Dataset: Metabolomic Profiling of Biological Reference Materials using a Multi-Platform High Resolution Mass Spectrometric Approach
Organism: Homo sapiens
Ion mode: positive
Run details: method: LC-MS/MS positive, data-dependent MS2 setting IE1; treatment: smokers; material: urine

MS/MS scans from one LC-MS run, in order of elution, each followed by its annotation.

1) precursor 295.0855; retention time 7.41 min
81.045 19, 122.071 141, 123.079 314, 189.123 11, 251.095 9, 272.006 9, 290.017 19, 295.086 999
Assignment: Best ion formula, uncertain: C12H15N4O3S+. Estimated probability 0.72.
Peak formulas, by exact mass: m/z 295.086 precursor | m/z 123.079 C6H9N3+• | m/z 122.071 C6H8N3+ (C6H7NO3S lost) | m/z 81.045 C4H5N2+
Chance of each structure for C12H14N4O3S [M+H]+: 0.13 Cc1ncc(Cn2c(C)c(CC(=O)O)sc2=O)c(N)n1 (in silico) | 0.87 not listed

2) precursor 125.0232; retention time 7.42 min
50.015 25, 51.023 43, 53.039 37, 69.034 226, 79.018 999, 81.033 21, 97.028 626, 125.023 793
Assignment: The ion is C6H5O3+. May be an in-source fragment. Estimated probability 1.00.
Peak formulas, by exact mass: m/z 125.023 precursor | m/z 97.028 C5H5O2+ (CO lost) | m/z 79.018 C5H3O+ (CH2O2 lost) | m/z 69.034 C4H5O+ (C2O2 lost) | m/z 51.023 C4H3+ (C2H2O3 lost)

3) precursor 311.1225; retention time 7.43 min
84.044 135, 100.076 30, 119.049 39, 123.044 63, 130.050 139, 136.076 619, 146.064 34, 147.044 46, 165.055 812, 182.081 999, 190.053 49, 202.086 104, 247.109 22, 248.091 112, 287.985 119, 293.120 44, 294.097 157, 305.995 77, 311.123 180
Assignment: [M+H]+, C14H18N2O6, NC(CCC(O)=NC(Cc1ccc(O)cc1)C(=O)O)C(=O)O, Glutamyltyrosine [level 2]. Belongs to Carboxylic acids and derivatives.
Peak formulas, by exact mass: m/z 311.123 precursor | m/z 294.097 C14H16NO6+ (NH3 lost) | m/z 248.091 C13H14NO4+ (CH5NO2 lost) | m/z 202.086 C12H12NO2+ (C2H7NO4 lost) | m/z 182.081 C9H12NO3+ (C5H7NO3 lost) | m/z 165.055 C9H9O3+ from *C(Cc1ccc(O)cc1)C(=O)O | m/z 147.044 C9H7O2+ (C5H12N2O4 lost) | m/z 136.076 C8H10NO+ tyrosine immonium | m/z 130.050 C5H8NO3+ (C9H11NO3 lost) | m/z 123.044 C7H7O2+ (C7H12N2O4 lost) | m/z 119.049 C8H7O+ (C6H12N2O5 lost) | m/z 84.044 C4H6NO+

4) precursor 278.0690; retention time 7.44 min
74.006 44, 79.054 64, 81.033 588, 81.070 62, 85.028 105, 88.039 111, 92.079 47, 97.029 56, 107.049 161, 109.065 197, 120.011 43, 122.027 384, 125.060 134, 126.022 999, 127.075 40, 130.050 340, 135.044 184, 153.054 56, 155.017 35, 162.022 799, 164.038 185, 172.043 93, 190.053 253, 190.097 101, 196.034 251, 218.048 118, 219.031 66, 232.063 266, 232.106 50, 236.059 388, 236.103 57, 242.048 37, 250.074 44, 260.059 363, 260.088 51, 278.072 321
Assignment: The ion is C10H16NO6S+. Estimated probability 0.98.
Peak formulas, by exact mass: m/z 278.072 precursor | m/z 260.059 C10H14NO5S+ (H2O lost) | m/z 250.074 C9H16NO5S+ (CO lost) | m/z 236.059 C8H14NO5S+ (C2H2O lost) | m/z 232.063 C9H14NO4S+ (CH2O2 lost) | m/z 219.031 C8H11O5S+ (C2H5NO lost) | m/z 218.048 C8H12NO4S+ (C2H4O2 lost) | m/z 190.053 C7H12NO3S+ (C3H4O3 lost) | m/z 172.043 C7H10NO2S+ (C3H6O4 lost) | m/z 164.038 C5H10NO3S+ (C5H6O3 lost) | m/z 162.022 C5H8NO3S+ (C5H8O3 lost) | m/z 153.054 C8H9O3+ (C2H7NO3S lost) | m/z 135.044 C8H7O2+ (C2H9NO4S lost) | m/z 130.050 C5H8NO3+ (C5H8O3S lost) | m/z 127.075 C7H11O2+ (C3H5NO4S lost) | m/z 126.022 C2H8NO3S+ (C8H8O3 lost) | m/z 125.060 C7H9O2+ (C3H7NO4S lost) | m/z 122.027 C3H8NO2S+ (C7H8O4 lost) | m/z 120.011 C3H6NO2S+ (C7H10O4 lost) | m/z 109.065 C7H9O+ (C3H7NO5S lost) | m/z 107.049 C7H7O+ (C3H9NO5S lost) | m/z 97.029 C5H5O2+ (C5H11NO4S lost) | m/z 88.039 C3H6NO2+ (C7H10O4S lost) | m/z 85.028 C4H5O2+ (C6H11NO4S lost) | m/z 81.070 C6H9+ (C4H7NO6S lost) | m/z 81.033 C5H5O+ (C5H11NO5S lost) | m/z 79.054 C6H7+ (C4H9NO6S lost) | m/z 74.006 C2H4NS+

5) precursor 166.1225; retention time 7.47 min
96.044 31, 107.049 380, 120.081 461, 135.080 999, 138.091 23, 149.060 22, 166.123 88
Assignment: The ion is C10H16NO+. Estimated probability 1.00.
Peak formulas, by exact mass: m/z 166.123 precursor | m/z 135.080 C9H11O+ (CH5N lost) | m/z 120.081 C8H10N+ (C2H6O lost) | m/z 107.049 C7H7O+ (C3H9N lost)

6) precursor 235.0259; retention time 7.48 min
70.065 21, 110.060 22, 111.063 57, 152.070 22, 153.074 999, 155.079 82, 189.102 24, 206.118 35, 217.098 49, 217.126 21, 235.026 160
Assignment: Not annotated.

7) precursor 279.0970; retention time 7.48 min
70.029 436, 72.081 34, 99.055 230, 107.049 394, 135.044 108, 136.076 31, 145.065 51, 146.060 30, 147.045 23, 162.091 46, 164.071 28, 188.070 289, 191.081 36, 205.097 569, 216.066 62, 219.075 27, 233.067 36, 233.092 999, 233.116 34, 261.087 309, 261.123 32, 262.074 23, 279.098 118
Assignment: Ion C13H15N2O5+, likely [M+H]+ of C13H14N2O5; structure open. Likely class: Carboxylic acids and derivatives. Estimated probability 0.93.
Peak formulas, by exact mass: m/z 279.098 precursor | m/z 261.087 C13H13N2O4+ (H2O lost) | m/z 233.092 C12H13N2O3+ (CH2O2 lost) | m/z 216.066 C12H10NO3+ (CH5NO2 lost) | m/z 205.097 C11H13N2O2+ (C2H2O3 lost) | m/z 188.070 C11H10NO2+ (C2H5NO3 lost) | m/z 162.091 C10H12NO+ (C3H3NO4 lost) | m/z 145.065 C10H9O+ (C3H6N2O4 lost) | m/z 135.044 C8H7O2+ (C5H8N2O3 lost) | m/z 107.049 C7H7O+ (C6H8N2O4 lost) | m/z 99.055 C4H7N2O+ (C9H8O4 lost) | m/z 70.029 C3H4NO+
Chance of each structure for C13H14N2O5 [M+H]+: 0.13 O=C(O)CC1NC(=O)C(Cc2ccc(O)cc2)NC1=O (in silico) | 0.87 not listed

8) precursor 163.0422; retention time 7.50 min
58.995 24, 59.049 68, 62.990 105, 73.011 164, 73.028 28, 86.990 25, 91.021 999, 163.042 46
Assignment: The ion is C6H11O3S+. May be an in-source fragment. Estimated probability 1.00.
Peak formulas, by exact mass: m/z 163.042 precursor | m/z 91.021 C3H7OS+ (C3H4O2 lost) | m/z 73.011 C3H5S+ (C3H6O3 lost) | m/z 62.990 CH3OS+ (C5H8O2 lost) | m/z 59.049 C3H7O+ (C3H4O2S lost)
